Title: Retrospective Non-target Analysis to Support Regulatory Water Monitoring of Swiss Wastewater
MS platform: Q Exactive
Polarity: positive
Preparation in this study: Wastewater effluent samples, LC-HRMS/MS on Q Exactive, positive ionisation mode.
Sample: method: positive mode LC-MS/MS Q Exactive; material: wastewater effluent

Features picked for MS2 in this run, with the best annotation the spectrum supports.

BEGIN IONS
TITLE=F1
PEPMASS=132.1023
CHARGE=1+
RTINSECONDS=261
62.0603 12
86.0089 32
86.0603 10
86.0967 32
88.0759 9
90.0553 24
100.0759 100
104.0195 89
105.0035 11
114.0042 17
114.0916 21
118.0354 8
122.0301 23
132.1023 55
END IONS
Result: Ion C6H14NO2+, likely [M+H]+ of C6H13NO2; structure open. Confidence 0.95.
Peaks:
  m/z 62.0603 C2H8NO+ loss of C4H6O
  m/z 86.0603 C4H8NO+ loss of C2H6O
  m/z 86.0967 C5H12N+ loss of CH2O2
  m/z 88.0759 C4H10NO+ loss of C2H4O
  m/z 90.0553 C3H8NO2+ loss of C3H6
  m/z 100.0759 C5H10NO+ loss of CH4O
  m/z 114.0916 C6H12NO+ loss of H2O
  m/z 132.1023 C6H14NO2+ (precursor)

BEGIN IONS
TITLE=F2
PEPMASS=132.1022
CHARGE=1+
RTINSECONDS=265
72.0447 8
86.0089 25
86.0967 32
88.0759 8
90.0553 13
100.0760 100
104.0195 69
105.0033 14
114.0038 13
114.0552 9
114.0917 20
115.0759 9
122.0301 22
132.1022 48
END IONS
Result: Ion C6H14NO2+, likely [M+H]+ of C6H13NO2; structure open. Confidence 0.94.
Peaks:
  m/z 72.0447 C3H6NO+ loss of C3H8O
  m/z 86.0967 C5H12N+ loss of CH2O2
  m/z 88.0759 C4H10NO+ loss of C2H4O
  m/z 90.0553 C3H8NO2+ loss of C3H6
  m/z 100.0760 C5H10NO+ loss of CH4O
  m/z 114.0917 C6H12NO+ loss of H2O
  m/z 115.0759 C6H11O2+ loss of NH3
  m/z 132.1022 C6H14NO2+ (precursor)

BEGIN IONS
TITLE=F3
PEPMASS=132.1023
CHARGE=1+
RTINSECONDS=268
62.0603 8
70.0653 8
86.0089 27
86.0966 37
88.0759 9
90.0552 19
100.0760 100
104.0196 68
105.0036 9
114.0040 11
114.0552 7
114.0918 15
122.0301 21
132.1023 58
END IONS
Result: Ion C6H14NO2+, likely [M+H]+ of C6H13NO2; structure open. Confidence 0.95.
Peaks:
  m/z 62.0603 C2H8NO+ loss of C4H6O
  m/z 70.0653 C4H8N+ loss of C2H6O2
  m/z 86.0966 C5H12N+ loss of CH2O2
  m/z 88.0759 C4H10NO+ loss of C2H4O
  m/z 90.0552 C3H8NO2+ loss of C3H6
  m/z 100.0760 C5H10NO+ loss of CH4O
  m/z 114.0918 C6H12NO+ loss of H2O
  m/z 132.1023 C6H14NO2+ (precursor)

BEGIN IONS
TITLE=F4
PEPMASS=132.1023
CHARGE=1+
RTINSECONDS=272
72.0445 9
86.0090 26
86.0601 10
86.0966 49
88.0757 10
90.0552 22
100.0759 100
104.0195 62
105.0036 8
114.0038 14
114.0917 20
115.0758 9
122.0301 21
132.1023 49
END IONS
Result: Ion C6H14NO2+, likely [M+H]+ of C6H13NO2; structure open. Confidence 0.94.
Peaks:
  m/z 72.0445 C3H6NO+ loss of C3H8O
  m/z 86.0601 C4H8NO+ loss of C2H6O
  m/z 86.0966 C5H12N+ loss of CH2O2
  m/z 88.0757 C4H10NO+ loss of C2H4O
  m/z 90.0552 C3H8NO2+ loss of C3H6
  m/z 100.0759 C5H10NO+ loss of CH4O
  m/z 114.0917 C6H12NO+ loss of H2O
  m/z 115.0758 C6H11O2+ loss of NH3
  m/z 132.1023 C6H14NO2+ (precursor)

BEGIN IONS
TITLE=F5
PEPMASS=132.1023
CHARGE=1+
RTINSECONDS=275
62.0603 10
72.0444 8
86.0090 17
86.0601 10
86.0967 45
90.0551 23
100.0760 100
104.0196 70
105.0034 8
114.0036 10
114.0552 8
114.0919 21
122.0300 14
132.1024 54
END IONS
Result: Ion C6H14NO2+, likely [M+H]+ of C6H13NO2; structure open. Confidence 0.94.
Peaks:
  m/z 62.0603 C2H8NO+ loss of C4H6O
  m/z 72.0444 C3H6NO+ loss of C3H8O
  m/z 86.0601 C4H8NO+ loss of C2H6O
  m/z 86.0967 C5H12N+ loss of CH2O2
  m/z 90.0551 C3H8NO2+ loss of C3H6
  m/z 100.0760 C5H10NO+ loss of CH4O
  m/z 114.0919 C6H12NO+ loss of H2O
  m/z 132.1024 C6H14NO2+ (precursor)

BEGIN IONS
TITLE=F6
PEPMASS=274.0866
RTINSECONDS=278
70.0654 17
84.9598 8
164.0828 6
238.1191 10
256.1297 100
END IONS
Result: Not annotated.

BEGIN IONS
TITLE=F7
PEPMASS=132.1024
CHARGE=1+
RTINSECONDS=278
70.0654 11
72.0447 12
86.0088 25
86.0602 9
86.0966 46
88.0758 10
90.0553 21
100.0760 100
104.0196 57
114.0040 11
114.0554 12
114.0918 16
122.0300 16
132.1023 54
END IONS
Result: Ion C6H14NO2+, likely [M+H]+ of C6H13NO2; structure open. Confidence 0.94.
Peaks:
  m/z 70.0654 C4H8N+ loss of C2H6O2
  m/z 72.0447 C3H6NO+ loss of C3H8O
  m/z 86.0602 C4H8NO+ loss of C2H6O
  m/z 86.0966 C5H12N+ loss of CH2O2
  m/z 88.0758 C4H10NO+ loss of C2H4O
  m/z 90.0553 C3H8NO2+ loss of C3H6
  m/z 100.0760 C5H10NO+ loss of CH4O
  m/z 114.0918 C6H12NO+ loss of H2O
  m/z 132.1023 C6H14NO2+ (precursor)

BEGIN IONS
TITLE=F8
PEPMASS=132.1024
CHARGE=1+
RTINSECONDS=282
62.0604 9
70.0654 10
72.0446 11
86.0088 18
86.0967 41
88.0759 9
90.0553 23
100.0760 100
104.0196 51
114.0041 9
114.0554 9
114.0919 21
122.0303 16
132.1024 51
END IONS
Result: Ion C6H14NO2+, likely [M+H]+ of C6H13NO2; structure open. Confidence 0.95.
Peaks:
  m/z 62.0604 C2H8NO+ loss of C4H6O
  m/z 70.0654 C4H8N+ loss of C2H6O2
  m/z 72.0446 C3H6NO+ loss of C3H8O
  m/z 86.0967 C5H12N+ loss of CH2O2
  m/z 88.0759 C4H10NO+ loss of C2H4O
  m/z 90.0553 C3H8NO2+ loss of C3H6
  m/z 100.0760 C5H10NO+ loss of CH4O
  m/z 114.0919 C6H12NO+ loss of H2O
  m/z 132.1024 C6H14NO2+ (precursor)

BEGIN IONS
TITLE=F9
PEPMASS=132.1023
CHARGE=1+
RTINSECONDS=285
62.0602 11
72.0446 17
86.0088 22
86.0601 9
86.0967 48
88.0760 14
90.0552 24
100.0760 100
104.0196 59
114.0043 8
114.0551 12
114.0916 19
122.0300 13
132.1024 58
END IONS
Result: Ion C6H14NO2+, likely [M+H]+ of C6H13NO2; structure open. Confidence 0.98.
Peaks:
  m/z 62.0602 C2H8NO+ loss of C4H6O
  m/z 72.0446 C3H6NO+ loss of C3H8O
  m/z 86.0601 C4H8NO+ loss of C2H6O
  m/z 86.0967 C5H12N+ loss of CH2O2
  m/z 88.0760 C4H10NO+ loss of C2H4O
  m/z 90.0552 C3H8NO2+ loss of C3H6
  m/z 100.0760 C5H10NO+ loss of CH4O
  m/z 114.0916 C6H12NO+ loss of H2O
  m/z 132.1024 C6H14NO2+ (precursor)
Candidates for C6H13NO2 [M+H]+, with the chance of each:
  Leucine, CC(C)CC(N)C(=O)O (7%)
  NAE 4:0, CCCC(=O)NCCO (5%)
  N-(2-hydroxyethyl)-2-methylpropanamide, CC(C)C(=O)NCCO (3%)
  not listed (85%)

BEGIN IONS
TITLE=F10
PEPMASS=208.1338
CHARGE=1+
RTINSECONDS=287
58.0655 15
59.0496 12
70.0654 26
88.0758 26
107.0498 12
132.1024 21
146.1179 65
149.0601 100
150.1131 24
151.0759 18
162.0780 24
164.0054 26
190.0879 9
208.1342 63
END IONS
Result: The ion is C12H18NO2+. Confidence 0.97.
Peaks:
  m/z 58.0655 C3H8N+
  m/z 59.0496 C3H7O+
  m/z 70.0654 C4H8N+
  m/z 88.0758 C4H10NO+
  m/z 107.0498 C7H7O+
  m/z 132.1024 C6H14NO2+ loss of C6H4
  m/z 149.0601 C9H9O2+ loss of C3H9N
  m/z 151.0759 C9H11O2+ loss of C3H7N
  m/z 208.1342 C12H18NO2+ (precursor)

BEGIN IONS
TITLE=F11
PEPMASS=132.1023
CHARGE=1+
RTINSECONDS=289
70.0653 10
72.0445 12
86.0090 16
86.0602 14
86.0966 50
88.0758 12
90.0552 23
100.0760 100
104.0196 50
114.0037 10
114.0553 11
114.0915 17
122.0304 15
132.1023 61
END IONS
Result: Ion C6H14NO2+, likely [M+H]+ of C6H13NO2; structure open. Confidence 0.97.
Peaks:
  m/z 70.0653 C4H8N+ loss of C2H6O2
  m/z 72.0445 C3H6NO+ loss of C3H8O
  m/z 86.0602 C4H8NO+ loss of C2H6O
  m/z 86.0966 C5H12N+ loss of CH2O2
  m/z 88.0758 C4H10NO+ loss of C2H4O
  m/z 90.0552 C3H8NO2+ loss of C3H6
  m/z 100.0760 C5H10NO+ loss of CH4O
  m/z 114.0915 C6H12NO+ loss of H2O
  m/z 132.1023 C6H14NO2+ (precursor)
Candidates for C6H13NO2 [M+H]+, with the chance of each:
  Leucine, CC(C)CC(N)C(=O)O (7%)
  NAE 4:0, CCCC(=O)NCCO (5%)
  N-(2-hydroxyethyl)-2-methylpropanamide, CC(C)C(=O)NCCO (3%)
  not listed (85%)

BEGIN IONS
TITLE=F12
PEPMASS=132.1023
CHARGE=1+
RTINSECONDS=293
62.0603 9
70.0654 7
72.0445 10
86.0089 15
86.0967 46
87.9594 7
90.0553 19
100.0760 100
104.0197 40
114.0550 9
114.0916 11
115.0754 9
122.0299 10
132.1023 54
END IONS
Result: Ion C6H14NO2+, likely [M+H]+ of C6H13NO2; structure open. Confidence 0.98.
Peaks:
  m/z 62.0603 C2H8NO+ loss of C4H6O
  m/z 70.0654 C4H8N+ loss of C2H6O2
  m/z 72.0445 C3H6NO+ loss of C3H8O
  m/z 86.0967 C5H12N+ loss of CH2O2
  m/z 90.0553 C3H8NO2+ loss of C3H6
  m/z 100.0760 C5H10NO+ loss of CH4O
  m/z 114.0916 C6H12NO+ loss of H2O
  m/z 115.0754 C6H11O2+ loss of NH3
  m/z 132.1023 C6H14NO2+ (precursor)
Candidates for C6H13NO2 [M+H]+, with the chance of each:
  Leucine, CC(C)CC(N)C(=O)O (13%)
  NAE 4:0, CCCC(=O)NCCO (5%)
  N-(2-hydroxyethyl)-2-methylpropanamide, CC(C)C(=O)NCCO (3%)
  not listed (79%)

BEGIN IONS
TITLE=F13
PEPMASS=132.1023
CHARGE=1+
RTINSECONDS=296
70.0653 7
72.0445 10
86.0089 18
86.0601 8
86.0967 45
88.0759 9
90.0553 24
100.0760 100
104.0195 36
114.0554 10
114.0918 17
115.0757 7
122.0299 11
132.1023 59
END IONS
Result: Ion C6H14NO2+, likely [M+H]+ of C6H13NO2; structure open. Confidence 0.98.
Peaks:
  m/z 70.0653 C4H8N+ loss of C2H6O2
  m/z 72.0445 C3H6NO+ loss of C3H8O
  m/z 86.0601 C4H8NO+ loss of C2H6O
  m/z 86.0967 C5H12N+ loss of CH2O2
  m/z 88.0759 C4H10NO+ loss of C2H4O
  m/z 90.0553 C3H8NO2+ loss of C3H6
  m/z 100.0760 C5H10NO+ loss of CH4O
  m/z 114.0918 C6H12NO+ loss of H2O
  m/z 115.0757 C6H11O2+ loss of NH3
  m/z 132.1023 C6H14NO2+ (precursor)
Candidates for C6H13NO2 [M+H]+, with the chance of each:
  Leucine, CC(C)CC(N)C(=O)O (13%)
  NAE 4:0, CCCC(=O)NCCO (5%)
  N-(2-hydroxyethyl)-2-methylpropanamide, CC(C)C(=O)NCCO (3%)
  not listed (79%)

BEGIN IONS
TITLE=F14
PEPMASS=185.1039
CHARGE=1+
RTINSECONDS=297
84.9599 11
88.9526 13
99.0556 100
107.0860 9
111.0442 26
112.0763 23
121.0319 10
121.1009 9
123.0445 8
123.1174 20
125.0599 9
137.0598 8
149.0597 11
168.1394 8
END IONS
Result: The ion is C7H13N4O2+. Confidence 0.91.
Peaks:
  m/z 99.0556 C4H7N2O+ loss of C3H6N2O
  m/z 112.0763 C6H10NO+ loss of CH3N3O
  m/z 149.0597 C7H7N3O+•

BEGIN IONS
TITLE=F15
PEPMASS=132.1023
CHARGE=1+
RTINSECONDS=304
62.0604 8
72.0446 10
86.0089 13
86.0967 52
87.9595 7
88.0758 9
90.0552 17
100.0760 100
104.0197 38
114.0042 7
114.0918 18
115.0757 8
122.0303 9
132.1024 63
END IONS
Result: Ion C6H14NO2+, likely [M+H]+ of C6H13NO2; structure open. Confidence 0.99.
Peaks:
  m/z 62.0604 C2H8NO+ loss of C4H6O
  m/z 72.0446 C3H6NO+ loss of C3H8O
  m/z 86.0967 C5H12N+ loss of CH2O2
  m/z 88.0758 C4H10NO+ loss of C2H4O
  m/z 90.0552 C3H8NO2+ loss of C3H6
  m/z 100.0760 C5H10NO+ loss of CH4O
  m/z 114.0918 C6H12NO+ loss of H2O
  m/z 115.0757 C6H11O2+ loss of NH3
  m/z 132.1024 C6H14NO2+ (precursor)
Candidates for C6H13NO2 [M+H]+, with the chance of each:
  Leucine, CC(C)CC(N)C(=O)O (13%)
  NAE 4:0, CCCC(=O)NCCO (5%)
  N-(2-hydroxyethyl)-2-methylpropanamide, CC(C)C(=O)NCCO (3%)
  not listed (79%)

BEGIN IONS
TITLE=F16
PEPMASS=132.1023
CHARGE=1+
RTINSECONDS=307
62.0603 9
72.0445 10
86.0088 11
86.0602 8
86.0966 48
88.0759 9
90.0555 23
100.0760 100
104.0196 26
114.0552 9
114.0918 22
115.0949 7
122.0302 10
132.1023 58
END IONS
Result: Ion C6H14NO2+, likely [M+H]+ of C6H13NO2; structure open. Confidence 0.99.
Peaks:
  m/z 62.0603 C2H8NO+ loss of C4H6O
  m/z 72.0445 C3H6NO+ loss of C3H8O
  m/z 86.0602 C4H8NO+ loss of C2H6O
  m/z 86.0966 C5H12N+ loss of CH2O2
  m/z 88.0759 C4H10NO+ loss of C2H4O
  m/z 90.0555 C3H8NO2+ loss of C3H6
  m/z 100.0760 C5H10NO+ loss of CH4O
  m/z 114.0918 C6H12NO+ loss of H2O
  m/z 132.1023 C6H14NO2+ (precursor)
Candidates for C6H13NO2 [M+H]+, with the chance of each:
  Leucine, CC(C)CC(N)C(=O)O (13%)
  NAE 4:0, CCCC(=O)NCCO (5%)
  N-(2-hydroxyethyl)-2-methylpropanamide, CC(C)C(=O)NCCO (3%)
  not listed (79%)

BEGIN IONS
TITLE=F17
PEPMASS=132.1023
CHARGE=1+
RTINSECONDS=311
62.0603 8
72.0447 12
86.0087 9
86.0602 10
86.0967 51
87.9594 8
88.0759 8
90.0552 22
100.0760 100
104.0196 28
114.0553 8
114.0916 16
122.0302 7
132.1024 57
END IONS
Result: Ion C6H14NO2+, likely [M+H]+ of C6H13NO2; structure open. Confidence 0.99.
Peaks:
  m/z 62.0603 C2H8NO+ loss of C4H6O
  m/z 72.0447 C3H6NO+ loss of C3H8O
  m/z 86.0602 C4H8NO+ loss of C2H6O
  m/z 86.0967 C5H12N+ loss of CH2O2
  m/z 88.0759 C4H10NO+ loss of C2H4O
  m/z 90.0552 C3H8NO2+ loss of C3H6
  m/z 100.0760 C5H10NO+ loss of CH4O
  m/z 114.0916 C6H12NO+ loss of H2O
  m/z 132.1024 C6H14NO2+ (precursor)
Candidates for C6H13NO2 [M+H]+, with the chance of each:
  Leucine, CC(C)CC(N)C(=O)O (7%)
  NAE 4:0, CCCC(=O)NCCO (5%)
  N-(2-hydroxyethyl)-2-methylpropanamide, CC(C)C(=O)NCCO (3%)
  not listed (85%)

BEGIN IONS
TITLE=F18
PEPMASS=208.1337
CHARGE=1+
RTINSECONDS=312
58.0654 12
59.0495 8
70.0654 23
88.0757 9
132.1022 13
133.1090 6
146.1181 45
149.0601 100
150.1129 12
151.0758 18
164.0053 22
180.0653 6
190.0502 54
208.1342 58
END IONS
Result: The ion is C12H18NO2+. Confidence 0.97.
Peaks:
  m/z 58.0654 C3H8N+
  m/z 59.0495 C3H7O+
  m/z 70.0654 C4H8N+
  m/z 88.0757 C4H10NO+
  m/z 132.1022 C6H14NO2+ loss of C6H4
  m/z 149.0601 C9H9O2+ loss of C3H9N
  m/z 151.0758 C9H11O2+ loss of C3H7N
  m/z 208.1342 C12H18NO2+ (precursor)

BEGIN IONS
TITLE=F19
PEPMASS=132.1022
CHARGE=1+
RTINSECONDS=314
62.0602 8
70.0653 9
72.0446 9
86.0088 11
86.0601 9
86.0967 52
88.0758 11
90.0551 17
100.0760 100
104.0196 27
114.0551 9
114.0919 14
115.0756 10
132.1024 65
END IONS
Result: The ion is C6H14NO2+. Confidence 1.00.
Peaks:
  m/z 62.0602 C2H8NO+ loss of C4H6O
  m/z 70.0653 C4H8N+ loss of C2H6O2
  m/z 72.0446 C3H6NO+ loss of C3H8O
  m/z 86.0601 C4H8NO+ loss of C2H6O
  m/z 86.0967 C5H12N+ loss of CH2O2
  m/z 88.0758 C4H10NO+ loss of C2H4O
  m/z 90.0551 C3H8NO2+ loss of C3H6
  m/z 100.0760 C5H10NO+ loss of CH4O
  m/z 114.0919 C6H12NO+ loss of H2O
  m/z 115.0756 C6H11O2+ loss of NH3
  m/z 132.1024 C6H14NO2+ (precursor)

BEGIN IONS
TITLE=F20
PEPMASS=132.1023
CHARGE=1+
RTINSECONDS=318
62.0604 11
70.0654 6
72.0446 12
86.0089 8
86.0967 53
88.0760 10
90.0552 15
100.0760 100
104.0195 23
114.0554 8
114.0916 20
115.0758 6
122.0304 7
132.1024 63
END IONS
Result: The ion is C6H14NO2+. Confidence 1.00.
Peaks:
  m/z 62.0604 C2H8NO+ loss of C4H6O
  m/z 70.0654 C4H8N+ loss of C2H6O2
  m/z 72.0446 C3H6NO+ loss of C3H8O
  m/z 86.0967 C5H12N+ loss of CH2O2
  m/z 88.0760 C4H10NO+ loss of C2H4O
  m/z 90.0552 C3H8NO2+ loss of C3H6
  m/z 100.0760 C5H10NO+ loss of CH4O
  m/z 114.0916 C6H12NO+ loss of H2O
  m/z 115.0758 C6H11O2+ loss of NH3
  m/z 132.1024 C6H14NO2+ (precursor)

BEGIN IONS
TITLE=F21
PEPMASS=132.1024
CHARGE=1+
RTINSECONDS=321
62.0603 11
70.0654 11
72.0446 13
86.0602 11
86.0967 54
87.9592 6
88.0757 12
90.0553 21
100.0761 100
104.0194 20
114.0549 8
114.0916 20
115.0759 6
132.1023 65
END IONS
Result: Ion C6H14NO2+, likely [M+H]+ of C6H13NO2; structure open. Confidence 0.99.
Peaks:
  m/z 62.0603 C2H8NO+ loss of C4H6O
  m/z 70.0654 C4H8N+ loss of C2H6O2
  m/z 72.0446 C3H6NO+ loss of C3H8O
  m/z 86.0602 C4H8NO+ loss of C2H6O
  m/z 86.0967 C5H12N+ loss of CH2O2
  m/z 88.0757 C4H10NO+ loss of C2H4O
  m/z 90.0553 C3H8NO2+ loss of C3H6
  m/z 100.0761 C5H10NO+ loss of CH4O
  m/z 114.0916 C6H12NO+ loss of H2O
  m/z 115.0759 C6H11O2+ loss of NH3
  m/z 132.1023 C6H14NO2+ (precursor)
Candidates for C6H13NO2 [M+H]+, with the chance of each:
  Leucine, CC(C)CC(N)C(=O)O (13%)
  NAE 4:0, CCCC(=O)NCCO (5%)
  N-(2-hydroxyethyl)-2-methylpropanamide, CC(C)C(=O)NCCO (3%)
  not listed (79%)

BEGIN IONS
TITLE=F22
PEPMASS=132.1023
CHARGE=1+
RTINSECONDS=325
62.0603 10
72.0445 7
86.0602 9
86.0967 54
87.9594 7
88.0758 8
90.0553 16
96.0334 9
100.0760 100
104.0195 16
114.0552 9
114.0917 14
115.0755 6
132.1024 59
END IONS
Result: Ion C6H14NO2+, likely [M+H]+ of C6H13NO2; structure open. Confidence 0.99.
Peaks:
  m/z 62.0603 C2H8NO+ loss of C4H6O
  m/z 72.0445 C3H6NO+ loss of C3H8O
  m/z 86.0602 C4H8NO+ loss of C2H6O
  m/z 86.0967 C5H12N+ loss of CH2O2
  m/z 88.0758 C4H10NO+ loss of C2H4O
  m/z 90.0553 C3H8NO2+ loss of C3H6
  m/z 100.0760 C5H10NO+ loss of CH4O
  m/z 114.0917 C6H12NO+ loss of H2O
  m/z 115.0755 C6H11O2+ loss of NH3
  m/z 132.1024 C6H14NO2+ (precursor)
Candidates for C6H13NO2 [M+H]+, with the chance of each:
  Leucine, CC(C)CC(N)C(=O)O (13%)
  NAE 4:0, CCCC(=O)NCCO (5%)
  N-(2-hydroxyethyl)-2-methylpropanamide, CC(C)C(=O)NCCO (3%)
  not listed (79%)

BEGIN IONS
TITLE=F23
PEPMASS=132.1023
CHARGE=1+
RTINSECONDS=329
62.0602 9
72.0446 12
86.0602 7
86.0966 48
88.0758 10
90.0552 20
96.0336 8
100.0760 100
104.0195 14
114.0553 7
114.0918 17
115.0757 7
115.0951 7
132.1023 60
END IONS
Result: Ion C6H14NO2+, likely [M+H]+ of C6H13NO2; structure open. Confidence 0.99.
Peaks:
  m/z 62.0602 C2H8NO+ loss of C4H6O
  m/z 72.0446 C3H6NO+ loss of C3H8O
  m/z 86.0602 C4H8NO+ loss of C2H6O
  m/z 86.0966 C5H12N+ loss of CH2O2
  m/z 88.0758 C4H10NO+ loss of C2H4O
  m/z 90.0552 C3H8NO2+ loss of C3H6
  m/z 100.0760 C5H10NO+ loss of CH4O
  m/z 114.0918 C6H12NO+ loss of H2O
  m/z 115.0757 C6H11O2+ loss of NH3
  m/z 132.1023 C6H14NO2+ (precursor)
Candidates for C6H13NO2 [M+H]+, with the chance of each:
  Leucine, CC(C)CC(N)C(=O)O (13%)
  NAE 4:0, CCCC(=O)NCCO (5%)
  N-(2-hydroxyethyl)-2-methylpropanamide, CC(C)C(=O)NCCO (3%)
  not listed (79%)

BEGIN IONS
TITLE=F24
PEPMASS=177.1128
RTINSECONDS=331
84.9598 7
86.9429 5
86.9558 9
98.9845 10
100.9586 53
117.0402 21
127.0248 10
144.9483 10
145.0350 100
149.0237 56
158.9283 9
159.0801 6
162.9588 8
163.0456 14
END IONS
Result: Unassigned.

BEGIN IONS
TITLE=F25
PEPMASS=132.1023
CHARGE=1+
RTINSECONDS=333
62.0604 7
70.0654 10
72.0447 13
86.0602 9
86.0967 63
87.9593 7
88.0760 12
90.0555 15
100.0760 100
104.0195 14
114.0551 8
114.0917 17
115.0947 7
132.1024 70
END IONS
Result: Ion C6H14NO2+, likely [M+H]+ of C6H13NO2; structure open. Confidence 0.99.
Peaks:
  m/z 62.0604 C2H8NO+ loss of C4H6O
  m/z 70.0654 C4H8N+ loss of C2H6O2
  m/z 72.0447 C3H6NO+ loss of C3H8O
  m/z 86.0602 C4H8NO+ loss of C2H6O
  m/z 86.0967 C5H12N+ loss of CH2O2
  m/z 88.0760 C4H10NO+ loss of C2H4O
  m/z 90.0555 C3H8NO2+ loss of C3H6
  m/z 100.0760 C5H10NO+ loss of CH4O
  m/z 114.0917 C6H12NO+ loss of H2O
  m/z 132.1024 C6H14NO2+ (precursor)
Candidates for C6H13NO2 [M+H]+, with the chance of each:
  Leucine, CC(C)CC(N)C(=O)O (13%)
  NAE 4:0, CCCC(=O)NCCO (5%)
  N-(2-hydroxyethyl)-2-methylpropanamide, CC(C)C(=O)NCCO (3%)
  not listed (79%)

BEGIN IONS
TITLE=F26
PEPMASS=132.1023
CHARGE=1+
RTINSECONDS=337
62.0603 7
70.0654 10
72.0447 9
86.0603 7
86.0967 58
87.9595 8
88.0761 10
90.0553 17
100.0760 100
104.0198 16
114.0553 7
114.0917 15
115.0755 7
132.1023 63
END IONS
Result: Ion C6H14NO2+, likely [M+H]+ of C6H13NO2; structure open. Confidence 0.99.
Peaks:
  m/z 62.0603 C2H8NO+ loss of C4H6O
  m/z 70.0654 C4H8N+ loss of C2H6O2
  m/z 72.0447 C3H6NO+ loss of C3H8O
  m/z 86.0603 C4H8NO+ loss of C2H6O
  m/z 86.0967 C5H12N+ loss of CH2O2
  m/z 88.0761 C4H10NO+ loss of C2H4O
  m/z 90.0553 C3H8NO2+ loss of C3H6
  m/z 100.0760 C5H10NO+ loss of CH4O
  m/z 114.0917 C6H12NO+ loss of H2O
  m/z 115.0755 C6H11O2+ loss of NH3
  m/z 132.1023 C6H14NO2+ (precursor)
Candidates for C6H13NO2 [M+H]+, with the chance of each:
  Leucine, CC(C)CC(N)C(=O)O (13%)
  NAE 4:0, CCCC(=O)NCCO (5%)
  N-(2-hydroxyethyl)-2-methylpropanamide, CC(C)C(=O)NCCO (3%)
  not listed (79%)

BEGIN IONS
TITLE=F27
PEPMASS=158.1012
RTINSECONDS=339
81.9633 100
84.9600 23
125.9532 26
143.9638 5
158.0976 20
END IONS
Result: Not annotated.

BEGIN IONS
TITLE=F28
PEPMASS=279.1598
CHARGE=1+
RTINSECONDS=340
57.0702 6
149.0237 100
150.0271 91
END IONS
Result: Ion C16H23O4+, likely [M+H]+ of C16H22O4; structure open. Class: Benzene and substituted derivatives. Confidence 0.96.
Peaks:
  m/z 57.0702 C4H9+
  m/z 149.0237 C8H5O3+
Candidates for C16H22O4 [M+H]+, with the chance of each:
  Dibutyl phthalate, CCCCOC(=O)c1ccccc1C(=O)OCCCC (29%)
  Diisobutyl phthalate, CC(C)COC(=O)c1ccccc1C(=O)OCC(C)C (9%)
  Octyl hydrogen phthalate, CCCCCCCCOC(=O)c1ccccc1C(=O)O (4%)
  not listed (58%)

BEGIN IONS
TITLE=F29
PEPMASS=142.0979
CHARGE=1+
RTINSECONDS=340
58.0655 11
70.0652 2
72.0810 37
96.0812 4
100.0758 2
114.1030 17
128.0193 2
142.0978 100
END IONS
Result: The ion is C6H12N3O+. Confidence 1.00.
Peaks:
  m/z 58.0655 C3H8N+ loss of C3H4N2O
  m/z 70.0652 C4H8N+ loss of C2H4N2O
  m/z 72.0810 C4H10N+ loss of C2H2N2O
  m/z 100.0758 C5H10NO+ loss of CH2N2
  m/z 114.1030 C5H12N3+ loss of CO
  m/z 142.0978 C6H12N3O+ (precursor)

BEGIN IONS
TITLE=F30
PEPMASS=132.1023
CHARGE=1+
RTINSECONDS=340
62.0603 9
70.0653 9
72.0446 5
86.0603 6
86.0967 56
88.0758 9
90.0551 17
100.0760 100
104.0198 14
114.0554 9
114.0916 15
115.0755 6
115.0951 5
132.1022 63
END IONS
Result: Ion C6H14NO2+, likely [M+H]+ of C6H13NO2; structure open. Confidence 0.99.
Peaks:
  m/z 62.0603 C2H8NO+ loss of C4H6O
  m/z 70.0653 C4H8N+ loss of C2H6O2
  m/z 72.0446 C3H6NO+ loss of C3H8O
  m/z 86.0603 C4H8NO+ loss of C2H6O
  m/z 86.0967 C5H12N+ loss of CH2O2
  m/z 88.0758 C4H10NO+ loss of C2H4O
  m/z 90.0551 C3H8NO2+ loss of C3H6
  m/z 100.0760 C5H10NO+ loss of CH4O
  m/z 114.0916 C6H12NO+ loss of H2O
  m/z 115.0755 C6H11O2+ loss of NH3
  m/z 132.1022 C6H14NO2+ (precursor)
Candidates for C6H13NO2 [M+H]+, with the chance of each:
  Leucine, CC(C)CC(N)C(=O)O (13%)
  NAE 4:0, CCCC(=O)NCCO (5%)
  N-(2-hydroxyethyl)-2-methylpropanamide, CC(C)C(=O)NCCO (3%)
  not listed (79%)
